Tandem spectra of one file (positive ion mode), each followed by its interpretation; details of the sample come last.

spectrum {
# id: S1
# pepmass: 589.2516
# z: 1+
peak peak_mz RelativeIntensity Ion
1 120.079 38 C8H10N+
2 121.082 3
3 130.048 7 C5H8NO3+
4 149.058 3
5 166.084 96 C9H12NO2+
6 167.088 12
7 186.089 4
8 232.096 9 C13H14NO3+
9 278.101 16 C14H16NO5+
10 279.106 3
11 295.128 100
12 296.131 17
}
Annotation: The ion is C28H37N4O10+. Observed at 1.6 min.

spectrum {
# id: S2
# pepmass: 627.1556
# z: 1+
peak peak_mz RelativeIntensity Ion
1 303.048 100 C15H11O7+
2 304.053 17
3 305.055 2
4 465.100 4
5 624.035 15
6 625.040 2
}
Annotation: The ion is C27H31O17+. Observed at 3.1 min.
Chance of each structure: Delphinidin 3,5-diglucoside, OCC1OC(Oc2cc3c(OC4OC(CO)C(O)C(O)C4O)cc(O)cc3[o+]c2-c2cc(O)c(O)c(O)c2)C(O)C(O)C1O as [M]+ (0.18); q-Gal-glu, O=c1c(OC2OC(CO)C(O)C(O)C2O)c(-c2ccc(O)c(O)c2)oc2cc(OC3OC(CO)C(O)C(O)C3O)cc(O)c12 as [M+H]+ (0.08); something else (0.74)

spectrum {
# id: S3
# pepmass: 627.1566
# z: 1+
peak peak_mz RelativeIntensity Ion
1 303.049 100 C15H11O7+
2 304.052 17
3 305.054 2
4 465.102 11
5 466.106 3
}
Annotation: The ion is C27H31O17+. Class: Flavonoids. Observed at 3.4 min.
Chance of each structure: Delphinidin 3,5-diglucoside, OCC1OC(Oc2cc3c(OC4OC(CO)C(O)C(O)C4O)cc(O)cc3[o+]c2-c2cc(O)c(O)c(O)c2)C(O)C(O)C1O as [M]+ (0.18); q-Gal-glu, O=c1c(OC2OC(CO)C(O)C(O)C2O)c(-c2ccc(O)c(O)c2)oc2cc(OC3OC(CO)C(O)C(O)C3O)cc(O)c12 as [M+H]+ (0.08); something else (0.74)

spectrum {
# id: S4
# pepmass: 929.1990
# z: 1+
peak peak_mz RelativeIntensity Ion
1 303.049 100 C15H11O7+
2 304.052 15
3 305.053 2
4 465.102 67
5 466.106 16
6 467.108 3
}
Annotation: The ion is C42H41O24+. Observed at 4.1 min.

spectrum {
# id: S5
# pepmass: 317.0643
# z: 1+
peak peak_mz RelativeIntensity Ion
1 153.014 20
2 165.015 3 C8H5O4+
3 186.070 3
4 217.048 5 C12H9O4+
5 228.043 3
6 229.047 12 C13H9O4+
7 245.044 7 C13H9O5+
8 246.048 5
9 257.043 6 C14H9O5+
10 273.040 12
11 274.045 23
12 275.053 3 C14H11O6+
13 285.039 22 C15H9O6+
14 286.040 5
15 302.041 59
16 303.046 14
17 317.065 100 C16H13O7+ (precursor)
}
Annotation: The ion is C16H13O7+. Observed at 4.2 min.

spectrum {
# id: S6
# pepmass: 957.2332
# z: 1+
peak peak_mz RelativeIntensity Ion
1 317.065 100 C16H13O7+
2 318.067 15
3 319.069 3
4 479.118 20
5 480.120 5
}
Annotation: The ion is C44H45O24+. Observed at 4.2 min.
Chance of each structure for C22H22O12 [2M+H]+: Isorhamnetin-3-O-glucoside, COc1cc(-c2oc3cc(O)cc(O)c3c(=O)c2OC2OC(CO)C(O)C(O)C2O)ccc1O (0.09); Rhamnetin 3-galactoside, COc1cc(O)c2c(=O)c(OC3OC(CO)C(O)C(O)C3O)c(-c3ccc(O)c(O)c3)oc2c1 (0.05); something else (0.86)

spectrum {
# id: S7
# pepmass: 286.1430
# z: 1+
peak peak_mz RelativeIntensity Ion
1 112.074 3 C6H10NO+ (piece *C(=O)N1CCCCC1)
2 115.052 20 C9H7+
3 116.056 5
4 135.042 29 C8H7O2+
5 143.047 30 C10H7O+
6 144.050 3
7 151.099 3
8 159.040 3
9 171.043 26 C11H7O2+
10 173.058 9 C11H9O2+ (piece *C=CC=Cc1ccc2c(c1)OCO2)
11 201.053 100 C12H9O3+ (piece *C(=O)C=CC=Cc1ccc2c(c1)OCO2)
12 202.056 9
13 286.142 17 C17H20NO3+ (precursor)
}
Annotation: Putatively Piperine (C17H19NO3, [M+H]+): O=C(C=CC=Cc1ccc2c(c1)OCO2)N1CCCCC1. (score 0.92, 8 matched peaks). Observed at 6.0 min.

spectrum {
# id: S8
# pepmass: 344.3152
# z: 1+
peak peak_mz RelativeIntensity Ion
1 60.045 7 C2H6NO+
2 81.070 5 C6H9+
3 83.086 3
4 91.053 4
5 93.068 4 C7H9+
6 95.083 7 C7H11+
7 107.085 4
8 109.099 6 C8H13+
9 121.099 6 C9H13+
10 135.114 5 C10H15+
11 264.269 3
12 278.282 15 C19H36N+
13 280.295 4 C19H38N+
14 282.276 3
15 290.284 23 C20H36N+
16 291.285 4
17 296.294 9 C19H38NO+
18 308.294 100 C20H38NO+
19 309.298 16
20 326.305 52 C20H40NO2+
21 327.308 8
22 344.314 27 C20H42NO3+ (precursor)
}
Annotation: Likely formula C20H41NO3 ([M+H]+, ion C20H42NO3+). Observed at 6.6 min.

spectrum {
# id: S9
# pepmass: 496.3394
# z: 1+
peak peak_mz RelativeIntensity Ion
1 86.096 4
2 104.105 19 C5H14NO+
3 124.999 5 C2H6O4P+
4 166.063 2
5 184.071 100 C5H15NO4P+
6 185.075 6
7 313.274 4
8 314.278 2
9 478.323 4 C24H49NO6P+
10 496.338 22 C24H51NO7P+ (precursor)
}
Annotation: lysophosphatidylcholine; LPC 16:0; C24H50NO7P; [M+H]+. The spectrum gives chain length, not branching or attachment site. Observed at 7.0 min.

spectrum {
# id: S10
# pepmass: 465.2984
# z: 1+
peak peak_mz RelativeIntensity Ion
1 97.101 10 C7H13+
2 98.982 6 H4O4P+
3 109.096 4
4 121.100 5 C9H13+
5 127.015 6 C2H8O4P+
6 135.112 8
7 136.953 4
8 139.108 4
9 149.132 7 C11H17+
10 151.147 4 C11H19+
11 155.009 16 C3H8O5P+
12 183.040 9
13 201.053 6
14 247.239 7 C18H31+
15 265.251 6 C18H33O+
16 303.047 12
17 304.050 5
18 339.289 100 C21H39O3+
19 340.293 34
20 341.297 6
}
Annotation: Likely formula C23H45O7P ([M+H]+, ion C23H46O7P+). Observed at 7.9 min.
Chance of each structure for C23H45O7P [M+H]+: CCCCCCCCC=CCCCCCCCC(=O)OCC(O)COP(=O)(O)OCC (0.48); CCCCCCCCC=CCCCCCCCC(=O)OCC(O)COP(=O)(OC)OC (0.19); something else (0.33)

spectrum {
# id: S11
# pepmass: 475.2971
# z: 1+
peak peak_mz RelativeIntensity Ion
1 147.115 5 C11H15+
2 251.044 75
3 252.046 10
4 307.108 100 C16H20O4P+
5 308.109 22
6 363.172 87 C20H28O4P+
7 364.175 19
8 419.225 4
9 420.237 3
}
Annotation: Likely formula C28H43O4P ([M+H]+, ion C28H44O4P+). Observed at 8.2 min.
Chance of each structure for C28H43O4P [M+H]+: bis(2,4-ditert-butylphenyl) hydrogen phosphate, CC(C)(C)c1ccc(OP(=O)(O)Oc2ccc(C(C)(C)C)cc2C(C)(C)C)c(C(C)(C)C)c1 (0.30); bis(2,6-ditert-butylphenyl) hydrogen phosphate, CC(C)(C)c1cccc(C(C)(C)C)c1OP(=O)(O)Oc1c(C(C)(C)C)cccc1C(C)(C)C (0.07); CC(C)(C)CC(C)(C)c1ccc(OP(=O)(O)Oc2ccc(C(C)(C)CC(C)(C)C)cc2)cc1 (0.04); bis(3,5-ditert-butylphenyl) hydrogen phosphate, CC(C)(C)c1cc(OP(=O)(O)Oc2cc(C(C)(C)C)cc(C(C)(C)C)c2)cc(C(C)(C)C)c1 (0.03); something else (0.56)

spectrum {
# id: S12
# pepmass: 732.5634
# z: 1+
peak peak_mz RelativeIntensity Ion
1 184.071 17
2 258.243 6
3 259.240 3
4 268.260 5 C17H34NO+
5 276.269 18
6 277.250 7 C19H33O+
7 286.276 3
8 294.278 32 C19H36NO+
9 295.287 6
10 298.275 5
11 300.245 5
12 312.288 25 C19H38NO2+
13 313.292 3
14 330.299 8 C19H40NO3+
15 534.487 19 C34H64NO3+
16 535.491 14
17 552.499 100 C34H66NO4+
18 553.504 39
19 554.506 9
20 570.510 35 C34H68NO5+
21 571.513 23
22 572.509 4
}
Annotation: Likely formula C40H77NO10 ([M+H]+, ion C40H78NO10+). Observed at 9.5 min.

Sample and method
Source given for the study: food metagenome
MS platform: maXis
Method: dilution 1x
Project: GFOP - subsets - Qemistree
